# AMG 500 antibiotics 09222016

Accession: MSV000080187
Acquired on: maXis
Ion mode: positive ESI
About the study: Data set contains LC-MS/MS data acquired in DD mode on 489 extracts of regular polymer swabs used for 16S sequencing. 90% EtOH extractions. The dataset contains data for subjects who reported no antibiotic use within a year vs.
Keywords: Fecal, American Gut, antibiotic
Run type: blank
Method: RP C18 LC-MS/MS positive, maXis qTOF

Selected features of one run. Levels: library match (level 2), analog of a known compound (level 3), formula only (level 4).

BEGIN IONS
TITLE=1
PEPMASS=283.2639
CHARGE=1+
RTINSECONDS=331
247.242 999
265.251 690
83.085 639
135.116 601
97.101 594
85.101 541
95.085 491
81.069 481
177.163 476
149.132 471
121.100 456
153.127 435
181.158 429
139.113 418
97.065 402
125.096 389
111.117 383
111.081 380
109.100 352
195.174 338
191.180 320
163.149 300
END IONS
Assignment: Composition C18H35O2+; not identified further. Estimated probability 1.00.
Fragment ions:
  81.069 C6H9+
  83.085 C6H11+
  85.101 C6H13+
  95.085 C7H11+
  97.065 C6H9O+
  97.101 C7H13+
  109.100 C8H13+
  111.081 C7H11O+
  111.117 C8H15+
  125.096 C8H13O+
  135.116 C10H15+
  139.113 C9H15O+
  149.132 C11H17+
  153.127 C10H17O+
  181.158 C12H21O+
  195.174 C13H23O+ loss of C5H12O
  247.242 C18H31+ loss of 2 H2O
  265.251 C18H33O+ loss of H2O

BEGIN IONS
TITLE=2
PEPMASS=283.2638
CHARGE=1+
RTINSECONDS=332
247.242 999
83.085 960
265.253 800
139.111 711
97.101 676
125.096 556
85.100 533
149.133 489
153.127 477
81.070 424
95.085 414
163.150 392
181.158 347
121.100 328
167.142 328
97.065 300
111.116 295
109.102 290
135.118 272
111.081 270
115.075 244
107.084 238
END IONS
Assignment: Composition C18H35O2+; not identified further. Estimated probability 1.00.
Fragment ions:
  81.070 C6H9+
  83.085 C6H11+
  85.100 C6H13+
  95.085 C7H11+
  97.065 C6H9O+
  97.101 C7H13+
  109.102 C8H13+
  111.081 C7H11O+
  115.075 C6H11O2+
  121.100 C9H13+
  125.096 C8H13O+
  139.111 C9H15O+
  149.133 C11H17+
  153.127 C10H17O+
  167.142 C11H19O+
  181.158 C12H21O+
  247.242 C18H31+ loss of 2 H2O
  265.253 C18H33O+ loss of H2O

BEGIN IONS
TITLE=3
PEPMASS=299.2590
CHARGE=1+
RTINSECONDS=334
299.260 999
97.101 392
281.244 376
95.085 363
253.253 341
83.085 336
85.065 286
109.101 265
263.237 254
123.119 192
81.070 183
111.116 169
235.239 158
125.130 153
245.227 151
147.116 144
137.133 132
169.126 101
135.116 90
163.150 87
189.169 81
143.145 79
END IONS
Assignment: Composition C18H35O3+; not identified further. Estimated probability 0.99.
Fragment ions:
  81.070 C6H9+
  83.085 C6H11+
  85.065 C5H9O+
  95.085 C7H11+
  97.101 C7H13+
  109.101 C8H13+
  111.116 C8H15+
  137.133 C10H17+
  147.116 C11H15+
  245.227 C18H29+ loss of 3 H2O
  253.253 C17H33O+ loss of CH2O2
  263.237 C18H31O+ loss of 2 H2O
  299.260 precursor

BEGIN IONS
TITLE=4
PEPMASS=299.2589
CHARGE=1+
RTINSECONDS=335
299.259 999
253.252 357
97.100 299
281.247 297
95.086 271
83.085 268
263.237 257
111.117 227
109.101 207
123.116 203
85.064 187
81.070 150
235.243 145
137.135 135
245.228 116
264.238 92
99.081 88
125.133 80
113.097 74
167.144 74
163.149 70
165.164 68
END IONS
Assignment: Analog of FA 18:2; mass difference +18.0106, +H2O. That gives C18H35O3+. Treat the relationship as a lead only.
Fragment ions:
  81.070 C6H9+
  83.085 C6H11+
  95.086 C7H11+
  97.100 C7H13+
  99.081 C6H11O+
  109.101 C8H13+
  111.117 C8H15+
  123.116 C9H15+
  125.133 C9H17+
  163.149 C12H19+
  165.164 C12H21+
  167.144 C11H19O+
  263.237 C18H31O+ loss of 2 H2O
  281.247 C18H33O2+ loss of H2O
  299.259 precursor

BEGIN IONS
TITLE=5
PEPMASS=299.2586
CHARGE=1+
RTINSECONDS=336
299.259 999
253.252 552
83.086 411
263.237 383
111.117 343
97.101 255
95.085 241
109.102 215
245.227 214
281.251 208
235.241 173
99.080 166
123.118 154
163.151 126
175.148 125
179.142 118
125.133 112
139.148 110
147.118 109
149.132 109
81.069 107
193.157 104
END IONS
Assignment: Likely formula C18H34O3 ([M+H]+, ion C18H35O3+). Estimated probability 0.85.
Fragment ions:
  83.086 C6H11+
  95.085 C7H11+
  97.101 C7H13+
  99.080 C6H11O+
  109.102 C8H13+
  111.117 C8H15+
  123.118 C9H15+
  125.133 C9H17+
  139.148 C10H19+
  147.118 C11H15+
  149.132 C11H17+
  235.241 C17H31+ loss of CH2O2 + H2O
  245.227 C18H29+ loss of 3 H2O
  253.252 C17H33O+ loss of CH2O2
  263.237 C18H31O+ loss of 2 H2O
  299.259 precursor

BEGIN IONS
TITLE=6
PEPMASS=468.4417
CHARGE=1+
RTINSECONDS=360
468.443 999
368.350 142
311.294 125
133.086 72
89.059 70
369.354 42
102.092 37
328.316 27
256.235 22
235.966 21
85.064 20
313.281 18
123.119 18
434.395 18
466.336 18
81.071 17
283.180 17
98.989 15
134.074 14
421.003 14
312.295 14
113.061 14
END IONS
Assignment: Composition C29H58NO3+; not identified further. Estimated probability 0.90.
Fragment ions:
  81.071 C6H9+
  85.064 C5H9O+
  102.092 C5H12NO+
  134.074 C9H10O+•
  311.294 C20H39O2+
  368.350 C23H46NO2+
  468.443 precursor
Candidates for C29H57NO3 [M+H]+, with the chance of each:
  CCCCCCCCCCCCCCCCCC(=O)OCCN1C(C)(C)CC(O)CC1(C)C: 20%
  something else: 80%

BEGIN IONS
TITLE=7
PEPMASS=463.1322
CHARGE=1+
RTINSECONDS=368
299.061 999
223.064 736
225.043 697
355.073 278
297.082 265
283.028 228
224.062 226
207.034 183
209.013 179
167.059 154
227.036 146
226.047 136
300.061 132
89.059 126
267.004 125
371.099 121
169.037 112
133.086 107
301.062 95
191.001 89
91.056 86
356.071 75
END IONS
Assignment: Composition C23H22F3N2O3S+; not identified further. Estimated probability 0.92.
Fragment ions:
  91.056 C4H8FO+
  356.071 C20H13F3NS+

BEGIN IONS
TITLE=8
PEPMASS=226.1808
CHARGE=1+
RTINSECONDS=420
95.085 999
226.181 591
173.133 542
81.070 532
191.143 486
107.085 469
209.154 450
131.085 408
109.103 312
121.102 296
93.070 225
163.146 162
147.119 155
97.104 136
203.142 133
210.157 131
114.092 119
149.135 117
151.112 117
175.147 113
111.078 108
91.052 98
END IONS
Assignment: Composition C13H24NO2+; not identified further. Estimated probability 1.00.
Fragment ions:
  81.070 C6H9+
  93.070 C7H9+
  95.085 C7H11+
  107.085 C8H11+
  114.092 C6H12NO+
  121.102 C9H13+
  131.085 C10H11+ loss of C3H13NO2
  151.112 C10H15O+ loss of C3H9NO
  173.133 C13H17+ loss of 2 H2O + NH3
  191.143 C13H19O+ loss of H2O + NH3
  209.154 C13H21O2+ loss of NH3
  226.181 precursor

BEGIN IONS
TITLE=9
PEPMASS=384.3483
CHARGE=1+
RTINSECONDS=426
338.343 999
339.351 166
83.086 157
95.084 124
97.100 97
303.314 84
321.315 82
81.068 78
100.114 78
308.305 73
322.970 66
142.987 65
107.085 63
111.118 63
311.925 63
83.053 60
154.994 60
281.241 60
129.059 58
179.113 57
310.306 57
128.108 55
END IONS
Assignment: Composition C23H46NO3+; not identified further. Estimated probability 0.96.
Fragment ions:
  83.086 C6H11+
  107.085 C8H11+
  111.118 C8H15+
  321.315 C22H41O+ loss of CH5NO2
  338.343 C22H44NO+ loss of CH2O2

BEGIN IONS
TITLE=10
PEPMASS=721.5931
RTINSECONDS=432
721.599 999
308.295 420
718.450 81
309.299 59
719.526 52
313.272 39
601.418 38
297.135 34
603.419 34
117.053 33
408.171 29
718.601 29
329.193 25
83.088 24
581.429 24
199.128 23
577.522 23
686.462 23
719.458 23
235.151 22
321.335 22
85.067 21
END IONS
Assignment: Unassigned.

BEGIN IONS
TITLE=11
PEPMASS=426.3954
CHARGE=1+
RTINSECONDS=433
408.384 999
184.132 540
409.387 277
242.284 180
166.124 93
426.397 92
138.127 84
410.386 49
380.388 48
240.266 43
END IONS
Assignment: Likely formula C26H51NO3 ([M+H]+, ion C26H52NO3+). Likely class: Fatty Acyls. Estimated probability 0.98.
Fragment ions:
  138.127 C9H16N+
  184.132 C10H18NO2+
  242.284 C16H36N+
  380.388 C25H50NO+ loss of CH2O2
  408.384 C26H50NO2+ loss of H2O
  426.397 precursor
Candidates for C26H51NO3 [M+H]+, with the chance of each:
  CCCCCCCCCCCCCCCCNC(=O)CCCCCCCCC(=O)O (in silico): 18%
  something else: 82%

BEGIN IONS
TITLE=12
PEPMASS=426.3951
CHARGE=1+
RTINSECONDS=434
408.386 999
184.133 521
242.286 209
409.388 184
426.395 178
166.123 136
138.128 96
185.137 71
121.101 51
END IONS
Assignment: Likely formula C26H51NO3 ([M+H]+, ion C26H52NO3+). Likely class: Fatty Acyls. Estimated probability 0.99.
Fragment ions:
  121.101 C9H13+
  138.128 C9H16N+
  166.123 C10H16NO+
  184.133 C10H18NO2+
  242.286 C16H36N+
  408.386 C26H50NO2+ loss of H2O
  426.395 precursor
Candidates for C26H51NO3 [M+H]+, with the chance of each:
  CCCCCCCCCCCCCCCCNC(=O)CCCCCCCCC(=O)O (in silico): 18%
  something else: 82%

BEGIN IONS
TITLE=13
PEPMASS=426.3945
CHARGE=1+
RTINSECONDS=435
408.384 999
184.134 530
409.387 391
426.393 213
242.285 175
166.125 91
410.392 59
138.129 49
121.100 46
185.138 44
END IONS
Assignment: Likely formula C26H51NO3 ([M+H]+, ion C26H52NO3+). Likely class: Fatty Acyls. Estimated probability 0.97.
Fragment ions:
  121.100 C9H13+
  184.134 C10H18NO2+
  242.285 C16H36N+
  408.384 C26H50NO2+ loss of H2O
  426.393 precursor
Candidates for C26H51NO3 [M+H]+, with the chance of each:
  CCCCCCCCCCCCCCCCNC(=O)CCCCCCCCC(=O)O (in silico): 18%
  something else: 82%

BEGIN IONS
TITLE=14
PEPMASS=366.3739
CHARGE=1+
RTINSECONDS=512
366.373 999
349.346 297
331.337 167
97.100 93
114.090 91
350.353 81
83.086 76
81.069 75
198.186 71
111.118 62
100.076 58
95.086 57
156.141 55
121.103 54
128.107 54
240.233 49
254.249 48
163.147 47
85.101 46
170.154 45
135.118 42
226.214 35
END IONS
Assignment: Likely formula C24H47NO ([M+H]+, ion C24H48NO+). Likely class: Fatty Acyls. Estimated probability 0.93.
Fragment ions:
  81.069 C6H9+
  83.086 C6H11+
  85.101 C6H13+
  95.086 C7H11+
  97.100 C7H13+
  100.076 C5H10NO+
  111.118 C8H15+
  114.090 C6H12NO+
  128.107 C7H14NO+
  163.147 C12H19+
  170.154 C10H20NO+
  198.186 C12H24NO+
  240.233 C15H30NO+
  254.249 C16H32NO+
  331.337 C24H43+ loss of H2O + NH3
  349.346 C24H45O+ loss of NH3
  366.373 precursor

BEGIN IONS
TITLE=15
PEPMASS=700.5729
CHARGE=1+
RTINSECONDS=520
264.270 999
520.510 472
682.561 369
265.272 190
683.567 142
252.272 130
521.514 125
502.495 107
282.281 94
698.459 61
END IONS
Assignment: [M+H]+ of HexCer 18:1;O2/16:0, C40H77NO8 (rule-based lipid annotation).
Fragment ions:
  264.270 C18H34N+
  502.495 C34H64NO+
  520.510 C34H66NO2+
  682.561 C40H76NO7+ loss of H2O

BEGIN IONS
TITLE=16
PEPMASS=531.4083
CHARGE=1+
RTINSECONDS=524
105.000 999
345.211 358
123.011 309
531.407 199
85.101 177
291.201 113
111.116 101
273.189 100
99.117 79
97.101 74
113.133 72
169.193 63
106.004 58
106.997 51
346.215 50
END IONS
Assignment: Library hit: CCCCCCCCCCCCOC(=O)CCSCCC(=O)OCCCCCCC(O)CCCCC; C30H58O5S; [M+H]+. The spectrum does not place double bonds or branches. Compound class: Organic acids and derivatives / Carboxylic acids and derivatives.
Fragment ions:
  85.101 C6H13+
  97.101 C7H13+
  99.117 C7H15+
  105.000 C3H5O2S+
  111.116 C8H15+
  113.133 C8H17+
  123.011 C3H7O3S+
  273.189 C15H29O2S+
  291.201 C15H31O3S+
  345.211 C18H33O4S+

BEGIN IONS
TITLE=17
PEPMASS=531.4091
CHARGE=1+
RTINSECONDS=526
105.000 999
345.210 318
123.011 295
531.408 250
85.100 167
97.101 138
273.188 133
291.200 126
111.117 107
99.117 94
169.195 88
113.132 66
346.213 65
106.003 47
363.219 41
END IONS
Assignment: [M+H]+ of C30H58O5S; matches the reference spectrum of CCCCCCCCCCCCOC(=O)CCSCCC(=O)OCCCCCCC(O)CCCCC. Chain isomers are possible. Compound class: Organic acids and derivatives / Carboxylic acids and derivatives.
Fragment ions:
  85.100 C6H13+
  97.101 C7H13+
  99.117 C7H15+
  105.000 C3H5O2S+
  111.117 C8H15+
  113.132 C8H17+
  123.011 C3H7O3S+
  169.195 C12H25+
  273.188 C15H29O2S+
  291.200 C15H31O3S+
  345.210 C18H33O4S+
  363.219 C18H35O5S+
  531.408 precursor

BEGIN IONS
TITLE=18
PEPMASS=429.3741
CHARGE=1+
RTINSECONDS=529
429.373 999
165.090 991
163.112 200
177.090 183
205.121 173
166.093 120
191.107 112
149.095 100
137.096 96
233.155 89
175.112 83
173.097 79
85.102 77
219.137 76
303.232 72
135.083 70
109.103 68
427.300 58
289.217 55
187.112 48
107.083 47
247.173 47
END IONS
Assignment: Composition C29H49O2+; not identified further. Likely class: Prenol lipids. Estimated probability 0.99.
Fragment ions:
  85.102 C6H13+
  137.096 C9H13O+
  163.112 C11H15O+
  165.090 C10H13O2+
  173.097 C12H13O+
  175.112 C12H15O+
  187.112 C13H15O+
  191.107 C12H15O2+
  205.121 C13H17O2+
  219.137 C14H19O2+
  289.217 C19H29O2+
  303.232 C20H31O2+
  429.373 precursor

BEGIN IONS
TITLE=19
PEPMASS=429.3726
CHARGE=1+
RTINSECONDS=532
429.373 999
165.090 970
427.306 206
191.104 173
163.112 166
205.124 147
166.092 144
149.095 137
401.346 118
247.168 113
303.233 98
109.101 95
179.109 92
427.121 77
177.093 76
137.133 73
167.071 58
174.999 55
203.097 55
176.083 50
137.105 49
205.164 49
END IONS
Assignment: Composition C29H49O2+; not identified further. Estimated probability 0.99.
Fragment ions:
  109.101 C8H13+
  137.133 C10H17+
  163.112 C11H15O+
  165.090 C10H13O2+
  247.168 C16H23O2+
  303.233 C20H31O2+
  429.373 precursor

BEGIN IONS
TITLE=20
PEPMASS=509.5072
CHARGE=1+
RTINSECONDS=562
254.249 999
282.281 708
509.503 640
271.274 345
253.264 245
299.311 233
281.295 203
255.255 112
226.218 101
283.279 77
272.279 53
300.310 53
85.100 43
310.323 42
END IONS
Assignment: Likely formula C32H64N2O2 ([M+H]+, ion C32H65N2O2+). Likely class: Fatty Acyls. Estimated probability 0.92.
Fragment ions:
  253.264 C16H33N2+
  254.249 C16H32NO+
  271.274 C16H35N2O+
  281.295 C18H37N2+
  282.281 C18H36NO+
  509.503 precursor
Candidates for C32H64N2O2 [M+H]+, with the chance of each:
  N-[2-(tetradecanoylamino)ethyl]hexadecanamide, CCCCCCCCCCCCCCCC(=O)NCCNC(=O)CCCCCCCCCCCCC: 50%
  something else: 50%

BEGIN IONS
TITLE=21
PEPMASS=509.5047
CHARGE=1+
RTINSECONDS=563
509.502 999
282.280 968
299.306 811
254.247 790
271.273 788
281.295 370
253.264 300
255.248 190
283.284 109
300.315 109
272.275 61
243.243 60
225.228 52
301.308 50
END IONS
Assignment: Likely formula C32H64N2O2 ([M+H]+, ion C32H65N2O2+). Likely class: Fatty Acyls. Estimated probability 0.92.
Fragment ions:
  243.243 C14H31N2O+
  253.264 C16H33N2+
  254.247 C16H32NO+
  271.273 C16H35N2O+
  281.295 C18H37N2+
  282.280 C18H36NO+
  299.306 C18H39N2O+
  509.502 precursor
Candidates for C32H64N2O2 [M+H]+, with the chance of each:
  N-[2-(tetradecanoylamino)ethyl]hexadecanamide, CCCCCCCCCCCCCCCC(=O)NCCNC(=O)CCCCCCCCCCCCC: 50%
  something else: 50%

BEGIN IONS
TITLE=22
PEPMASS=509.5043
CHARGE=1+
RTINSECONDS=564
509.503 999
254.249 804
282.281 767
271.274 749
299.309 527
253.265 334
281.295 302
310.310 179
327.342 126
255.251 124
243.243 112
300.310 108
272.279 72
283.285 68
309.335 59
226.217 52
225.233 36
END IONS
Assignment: Likely formula C32H64N2O2 ([M+H]+, ion C32H65N2O2+). Likely class: Fatty Acyls. Estimated probability 0.93.
Fragment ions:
  225.233 C14H29N2+
  226.217 C14H28NO+
  243.243 C14H31N2O+
  253.265 C16H33N2+
  254.249 C16H32NO+
  271.274 C16H35N2O+
  281.295 C18H37N2+
  310.310 C20H40NO+
  509.503 precursor
Candidates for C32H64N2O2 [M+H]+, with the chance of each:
  N-[2-(tetradecanoylamino)ethyl]hexadecanamide, CCCCCCCCCCCCCCCC(=O)NCCNC(=O)CCCCCCCCCCCCC: 50%
  something else: 50%

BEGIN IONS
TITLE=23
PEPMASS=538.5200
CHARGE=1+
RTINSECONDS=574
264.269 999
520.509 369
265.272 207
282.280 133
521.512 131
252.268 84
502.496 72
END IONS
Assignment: Head-group and chain ions give ceramide: Cer 18:1;O2/16:0, C34H67NO3, [M+H]+.
Fragment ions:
  252.268 C17H34N+
  264.269 C18H34N+
  282.280 C18H36NO+
  502.496 C34H64NO+ loss of 2 H2O
  520.509 C34H66NO2+ loss of H2O

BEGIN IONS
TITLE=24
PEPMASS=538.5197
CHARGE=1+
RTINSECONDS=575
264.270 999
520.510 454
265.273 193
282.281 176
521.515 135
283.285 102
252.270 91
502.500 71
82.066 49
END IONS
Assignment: ceramide; Cer 18:1;O2/16:0; C34H67NO3; [M+H]+.
Fragment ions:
  82.066 C5H8N+
  252.270 C17H34N+
  264.270 C18H34N+
  502.500 C34H64NO+ loss of 2 H2O
  520.510 C34H66NO2+ loss of H2O

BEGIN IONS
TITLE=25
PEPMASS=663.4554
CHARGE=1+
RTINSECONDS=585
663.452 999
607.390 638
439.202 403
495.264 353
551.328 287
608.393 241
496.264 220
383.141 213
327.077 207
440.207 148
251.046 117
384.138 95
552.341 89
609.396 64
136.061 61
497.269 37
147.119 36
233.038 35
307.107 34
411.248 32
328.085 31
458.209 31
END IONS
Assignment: Composition C42H64O4P+; not identified further. Likely class: Organic phosphoric acids and derivatives. Estimated probability 0.96.
Fragment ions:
  251.046 C12H12O4P+
  327.077 C18H16O4P+
  383.141 C22H24O4P+
  439.202 C26H32O4P+
  495.264 C30H40O4P+
  551.328 C34H48O4P+
  607.390 C38H56O4P+ loss of C4H8
  663.452 precursor
